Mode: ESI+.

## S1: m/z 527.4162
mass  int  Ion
527.4164  0.995  C28H55N4O5+ (precursor)
509.4060  0.049  C28H53N4O4+ loss of H2O
411.3207  0.041  C23H43N2O4+
369.3110  0.043  C21H41N2O3+
299.2415  0.043
298.2377  0.293  C17H32NO3+
171.1492  0.362  C9H19N2O+
100.0757  1.000  C5H10NO+
Call: Ion C28H55N4O5+; neutral C28H54N4O5, RDBE 4; structure open. It comes off at 4.1 min.

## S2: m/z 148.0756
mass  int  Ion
148.0756  1.000  C9H10NO+ (precursor)
131.0493  0.056  C9H7O+ loss of NH3
130.0287  0.097
124.0149  0.108
121.0645  0.085  C8H9O+ loss of HCN
119.0855  0.067
106.0652  0.149  C7H8N+ loss of C2H2O
93.0698  0.086  C7H9+ loss of C2HNO
91.0542  0.079  C7H7+ loss of C2H3NO
84.0809  0.076
Call: The ion is C9H10NO+. Confidence 0.98. It comes off at 2.9 min.
Ranked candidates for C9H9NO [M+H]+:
- O=C1CCc2ccccc2N1, p=13%
- 2,3-dihydro-1H-quinolin-4-one, O=C1CCNc2ccccc21, p=4%
- Indole-3-carbinol, OCc1c[nH]c2ccccc12, p=4%
- something else, p=79%

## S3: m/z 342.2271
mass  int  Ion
244.1545  1.000  C12H22NO4+ loss of C6H10O
226.1438  0.463  C12H20NO3+
214.1803  0.150  C12H24NO2+
208.1326  0.099  C12H18NO2+
182.1541  0.085  C11H20NO+
143.1067  0.103  C8H15O2+
116.1068  0.242  C6H14NO+
98.0964  0.096  C6H12N+
86.0601  0.148  C4H8NO+
81.0702  0.081  C6H9+
Call: Best ion formula, uncertain: C18H32NO5+. Confidence 0.82. It comes off at 4.1 min.

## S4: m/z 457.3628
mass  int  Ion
457.3637  1.000  C25H49N2O5+ (precursor)
439.3525  0.245  C25H47N2O4+ loss of H2O
201.1600  0.202  C10H21N2O2+
131.1544  0.255  C7H19N2+
123.0417  0.084
121.0639  0.069  C8H9O+
114.1277  0.248  C7H16N+
109.1018  0.068  C8H13+
86.0965  0.192  C5H12N+
81.0701  0.057  C6H9+
Call: Formula only (level 4): C25H48N2O5, [M+H]+. It comes off at 4.3 min.

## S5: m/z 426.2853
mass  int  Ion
426.2873  1.000  C23H40NO6+ (precursor)
408.2762  0.115
302.1966  0.096  C15H28NO5+
291.1963  0.109  C18H27O3+
284.1854  0.163  C15H26NO4+
149.0962  0.145  C10H13O+
118.0862  0.131  C5H12NO2+
101.0597  0.108  C5H9O2+
100.0756  0.102  C5H10NO+
81.0700  0.104  C6H9+
Call: C23H40NO6+; most likely C23H39NO6 as [M+H]+. No structure assigned. Confidence 0.72. It comes off at 3.8 min.

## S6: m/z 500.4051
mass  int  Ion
500.4055  1.000  C27H54N3O5+ (precursor)
483.3976  0.063
482.3948  0.321  C27H52N3O4+ loss of H2O
423.3589  0.097  C25H47N2O3+ loss of C2H7NO2
375.1580  0.065
216.2074  0.083  C11H26N3O+
199.1807  0.153  C11H23N2O+
114.0915  0.334  C6H12NO+
86.0966  0.204  C5H12N+
72.0445  0.055  C3H6NO+
Call: Best ion formula, uncertain: C27H54N3O5+. Confidence 0.51. It comes off at 3.9 min.

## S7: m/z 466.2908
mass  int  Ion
466.2928  0.461  C24H40N3O6+ (precursor)
448.2804  0.183  C24H38N3O5+ loss of H2O
251.8181  0.046
211.0970  0.041  C11H15O4+
156.0768  1.000  C6H10N3O2+
110.0712  0.841  C5H8N3+
107.0850  0.049  C8H11+
84.0807  0.049  C5H10N+
Call: C24H40N3O6+; most likely C24H39N3O6 as [M+H]+. No structure assigned. Confidence 0.79. It comes off at 3.3 min.

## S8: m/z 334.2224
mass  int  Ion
334.2226  1.000  C16H32NO6+ (precursor)
316.2121  0.317  C16H30NO5+ loss of H2O
298.2016  0.089  C16H28NO4+ loss of 2 H2O
233.1286  0.068
160.0970  0.092  C7H14NO3+
130.0863  0.070  C6H12NO2+
112.0755  0.080  C6H10NO+
87.0444  0.068  C4H7O2+
86.0600  0.059  C4H8NO+
84.0808  0.065  C5H10N+
Call: Best ion formula, uncertain: C16H32NO6+. Confidence 0.84. It comes off at 2.5 min.

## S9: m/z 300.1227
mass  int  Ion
300.1229  1.000  C17H18NO4+ (precursor)
283.0966  0.078  C17H15O4+ loss of NH3
282.1122  0.187  C17H16NO3+ loss of H2O
265.0860  0.410  C17H13O3+ loss of H2O + NH3
241.0867  0.067  C15H13O3+ loss of C2H5NO
207.0644  0.067  C11H11O4+ loss of C6H7N
174.1122  0.070
161.0599  0.083  C10H9O2+
123.0439  0.167  C7H7O2+
107.0489  0.099  C7H7O+
Call: The ion is C17H18NO4+. Confidence 0.97. It comes off at 3.0 min.

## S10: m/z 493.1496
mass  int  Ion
475.1383  0.461  C27H23O8+ loss of H2O
458.1310  0.219
457.1284  1.000  C27H21O7+ loss of 2 H2O
440.1208  0.116
439.1177  0.820  C27H19O6+ loss of 3 H2O
429.1323  0.189  C26H21O6+ loss of CH2O2 + H2O
411.1222  0.366  C26H19O5+ loss of CH6O4
397.1070  0.122  C25H17O5+ loss of C2H8O4
369.1123  0.094  C24H17O4+
293.0795  0.066
Call: The ion is C27H25O9+. Confidence 0.96. It comes off at 3.7 min.

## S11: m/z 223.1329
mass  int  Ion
223.1330  1.000  C13H19O3+ (precursor)
195.1381  0.441  C12H19O2+ loss of CO
180.0255  0.740
177.1273  0.773  C12H17O+ loss of CH2O2
159.1170  0.401  C12H15+ loss of CH2O2 + H2O
149.1326  0.413  C11H17+ loss of C2H2O3
139.0753  0.780  C8H11O2+ loss of C5H8O
135.1168  0.588  C10H15+ loss of C3H4O3
123.0805  0.356  C8H11O+
107.0856  0.379  C8H11+
Call: The ion is C13H19O3+. Confidence 1.00. It comes off at 3.2 min.

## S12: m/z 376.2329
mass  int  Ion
376.2329  0.542  C18H34NO7+ (precursor)
358.2223  0.303  C18H32NO6+ loss of H2O
340.2092  0.075
332.2072  0.235  C16H30NO6+ loss of C2H4O
186.1117  0.199  C9H16NO3+
172.0966  0.089  C8H14NO3+
160.0969  1.000  C7H14NO3+
142.0860  0.234  C7H12NO2+
101.0597  0.156  C5H9O2+
60.0448  0.101  C2H6NO+
Call: Best ion formula, uncertain: C18H34NO7+. Confidence 0.59. It comes off at 2.6 min.

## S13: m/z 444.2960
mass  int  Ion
444.2975  0.347  C23H42NO7+ (precursor)
426.2843  0.080  C23H40NO6+ loss of H2O
302.1962  0.173  C15H28NO5+
258.1701  0.505  C13H24NO4+
160.0969  1.000  C7H14NO3+
142.0864  0.324  C7H12NO2+
118.0860  0.095  C5H12NO2+
112.0759  0.088  C6H10NO+
101.0597  0.151  C5H9O2+
60.0449  0.084  C2H6NO+
Call: Best ion formula, uncertain: C23H42NO7+. Confidence 0.82. It comes off at 3.8 min.

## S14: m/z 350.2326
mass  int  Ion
350.2341  1.000  C20H32NO4+ (precursor)
333.2043  0.017
332.2250  0.019
331.1921  0.020
250.1802  0.101  C15H24NO2+
232.1698  0.260  C15H22NO+
204.1752  0.031  C14H22N+
101.0598  0.088  C5H9O2+
83.0493  0.029  C5H7O+
55.0548  0.059  C4H7+
Call: The ion is C20H32NO4+. Confidence 0.99. It comes off at 3.6 min.

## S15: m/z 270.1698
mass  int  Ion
270.1705  0.963  C14H24NO4+ (precursor)
253.1604  0.175
252.1599  1.000  C14H22NO3+ loss of H2O
225.0906  0.182
211.0744  0.213
159.0799  0.187  C11H11O+
123.0439  0.464  C7H7O2+
107.0490  0.227  C7H7O+
105.0698  0.187  C8H9+
70.0655  0.226
Call: The ion is C14H24NO4+. Confidence 0.99. It comes off at 3.1 min.

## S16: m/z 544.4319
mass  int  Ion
544.4319  1.000  C29H58N3O6+ (precursor)
526.4215  0.048  C29H56N3O5+ loss of H2O
508.4108  0.162  C29H54N3O4+ loss of 2 H2O
286.2496  0.054  C15H32N3O2+
244.2380  0.109  C13H30N3O+
227.2122  0.098  C13H27N2O+
142.1227  0.365  C8H16NO+
140.1432  0.081  C9H18N+
86.0966  0.139  C5H12N+
72.0811  0.148  C4H10N+
Call: C29H58N3O6+; most likely C29H57N3O6 as [M+H]+. No structure assigned. Confidence 0.72. It comes off at 4.0 min.

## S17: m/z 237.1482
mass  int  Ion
237.1479  1.000  C14H21O3+ (precursor)
219.1381  0.459  C14H19O2+ loss of H2O
173.1323  0.176  C13H17+ loss of CH2O2 + H2O
159.1168  0.274  C12H15+ loss of C2H6O3
109.0649  0.214  C7H9O+
107.0856  0.194  C8H11+
95.0855  0.284  C7H11+
95.0491  0.247  C6H7O+
93.0699  0.197  C7H9+
81.0699  0.268  C6H9+
Call: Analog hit: FA 18:2;O3 | [M+H-2H2O]+ | delta -56.0626 | -C4H8. Ion formula C14H21O3+. The scaffold is a hypothesis. It comes off at 3.6 min.

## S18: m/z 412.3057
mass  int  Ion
412.3058  1.000  C23H42NO5+ (precursor)
394.2949  0.219  C23H40NO4+ loss of H2O
368.2551  0.217  C21H36O5+•
312.1919  0.151
118.0861  0.096  C5H12NO2+
101.0598  0.172  C5H9O2+
100.0756  0.117  C5H10NO+
95.0855  0.094  C7H11+
86.0965  0.146  C5H12N+
81.0700  0.095  C6H9+
Call: C23H42NO5+; most likely C23H41NO5 as [M+H]+. No structure assigned. Confidence 0.84. It comes off at 4.4 min.

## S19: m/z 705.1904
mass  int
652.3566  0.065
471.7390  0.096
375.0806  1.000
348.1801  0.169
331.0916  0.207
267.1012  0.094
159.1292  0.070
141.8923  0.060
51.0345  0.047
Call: No annotation. It comes off at 3.4 min.

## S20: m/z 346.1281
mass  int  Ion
329.1127  0.594
311.0921  0.565  C18H15O5+ loss of H2O + NH3
293.0807  0.948  C18H13O4+ loss of 2 H2O + NH3
267.1010  0.477  C17H15O3+ loss of CH5NO3
265.0862  1.000  C17H13O3+ loss of CH7NO3
249.0908  0.509  C17H13O2+ loss of CH7NO4
247.0753  0.842  C17H11O2+ loss of CH9NO4
237.0916  0.326  C16H13O2+
221.0960  0.251  C16H13O+
107.0492  0.447  C7H7O+
Call: C18H20NO6+; most likely C18H16O6 as [M+NH4]+. No structure assigned. Confidence 0.98. It comes off at 3.2 min.

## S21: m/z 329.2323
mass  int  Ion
293.2116  0.376  C18H29O3+ loss of 2 H2O
275.2007  0.657  C18H27O2+ loss of 3 H2O
125.0961  1.000  C8H13O+
121.1011  0.275  C9H13+
109.1011  0.264  C8H13+
107.0856  0.283  C8H11+
95.0855  0.374  C7H11+
95.0491  0.244  C6H7O+
81.0700  0.374  C6H9+
69.0703  0.324  C5H9+
Call: The ion is C18H33O5+. Confidence 1.00. It comes off at 3.5 min.

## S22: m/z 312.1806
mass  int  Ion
312.1812  1.000  C16H26NO5+ (precursor)
276.1596  0.770  C16H22NO3+ loss of 2 H2O
266.1757  0.380  C15H24NO3+ loss of CH2O2
258.1493  0.585  C16H20NO2+ loss of 3 H2O
208.1338  0.436  C12H18NO2+
178.0861  0.859  C10H12NO2+
145.1010  0.218  C11H13+
133.1012  0.235  C10H13+
125.0964  0.222  C8H13O+
107.0854  0.236  C8H11+
Call: The ion is C16H26NO5+. Confidence 0.99. It comes off at 4.0 min.

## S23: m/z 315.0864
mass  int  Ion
315.0871  0.121  C17H15O6+ (precursor)
297.1140  0.123
287.0918  1.000  C16H15O5+ loss of CO
279.1016  0.123
269.0807  0.458  C16H13O4+ loss of CH2O2
241.0859  0.738  C15H13O3+ loss of C2H2O3
195.0810  0.127  C14H11O+
149.0601  0.130  C9H9O2+
123.0442  0.167  C7H7O2+
107.0492  0.221  C7H7O+
Call: The ion is C17H15O6+. Confidence 1.00. It comes off at 2.6 min.

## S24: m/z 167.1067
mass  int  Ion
167.1067  0.640  C10H15O2+ (precursor)
149.0964  0.595  C10H13O+ loss of H2O
139.1118  1.000  C9H15O+ loss of CO
121.1011  0.920  C9H13+ loss of CH2O2
107.0855  0.656  C8H11+ loss of C2H4O2
97.0648  0.615  C6H9O+ loss of C4H6O
93.0700  0.747  C7H9+ loss of C3H6O2
84.9598  0.512
79.0544  0.492  C6H7+ loss of C4H8O2
55.0184  0.910  C3H3O+
Call: The ion is C10H15O2+. Confidence 1.00. It comes off at 3.0 min.

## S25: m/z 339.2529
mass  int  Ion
339.2540  0.817  C20H35O4+ (precursor)
303.2324  0.430  C20H31O2+ loss of 2 H2O
139.1120  0.452  C9H15O+
135.1168  0.506  C10H15+
123.1167  0.571  C9H15+
121.1011  1.000  C9H13+
113.0595  0.797  C6H9O2+
95.0855  0.426  C7H11+
81.0702  0.661  C6H9+
71.0495  0.494  C4H7O+
Call: C20H35O4+; most likely C20H34O4 as [M+H]+. No structure assigned. Confidence 0.72. It comes off at 3.9 min.

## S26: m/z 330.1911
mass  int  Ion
312.2528  0.567
294.2433  0.227
227.1279  0.725  C12H19O4+
191.1065  0.495
181.1223  0.436  C11H17O2+
163.1117  0.357  C11H15O+
130.1224  0.259  C7H16NO+
111.0441  0.326  C6H7O2+
104.0706  0.242  C4H10NO2+
86.0601  1.000  C4H8NO+
Call: C16H28NO6+; most likely C16H27NO6 as [M+H]+. No structure assigned. Confidence 0.95. It comes off at 3.3 min.

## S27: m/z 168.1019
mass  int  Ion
168.1019  0.259  C9H14NO2+ (precursor)
149.0960  0.490
123.0805  0.415  C8H11O+ loss of CH3NO
121.1013  0.951
109.0648  0.700  C7H9O+ loss of C2H5NO
108.0809  1.000  C7H10N+ loss of C2H4O2
107.0855  0.978  C8H11+ loss of CH3NO2
93.0698  0.427  C7H9+ loss of C2H5NO2
81.0702  0.296  C6H9+ loss of C3H5NO2
79.0544  0.462  C6H7+ loss of C3H7NO2
Call: The ion is C9H14NO2+. Another ion of the same compound would help confirm this. Confidence 0.90. It comes off at 3.7 min.

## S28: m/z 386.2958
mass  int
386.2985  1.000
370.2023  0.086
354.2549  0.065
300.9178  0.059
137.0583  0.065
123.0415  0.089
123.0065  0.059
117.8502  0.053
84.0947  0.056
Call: Unknown. It comes off at 4.0 min.

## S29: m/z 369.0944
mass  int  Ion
369.0951  1.000  C18H18NaO7+ (precursor)
351.0842  0.063  C18H16NaO6+ loss of H2O
209.0782  0.055
93.0695  0.039  C7H9+
Call: The ion is C18H18NaO7+. Confidence 0.92. It comes off at 2.7 min.

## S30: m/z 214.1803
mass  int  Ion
214.1803  1.000  C12H24NO2+ (precursor)
196.1701  0.100  C12H22NO+ loss of H2O
176.0304  0.121
175.0968  0.183
111.0804  0.231  C7H11O+
95.0854  0.157  C7H11+
83.0857  0.703  C6H11+
69.0704  0.143  C5H9+
56.9653  0.121
55.0547  0.198  C4H7+
Call: The ion is C12H24NO2+. Confidence 0.99. It comes off at 2.7 min.

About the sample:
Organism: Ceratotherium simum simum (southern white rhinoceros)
Mass spectrometer: Q Exactive
Preparation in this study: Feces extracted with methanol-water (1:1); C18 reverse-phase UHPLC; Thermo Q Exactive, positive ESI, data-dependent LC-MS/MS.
Setting: zoo
Health: healthy
Sex: female
Material: feces
Method: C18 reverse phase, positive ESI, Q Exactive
Latitude and longitude as deposited: 32.88 N, 117.23 W
Extract: methanol-water (1:1)
Study: SD Zoo - Rhino fecal samples 2019
Tags: Rhino, fecal
MassIVE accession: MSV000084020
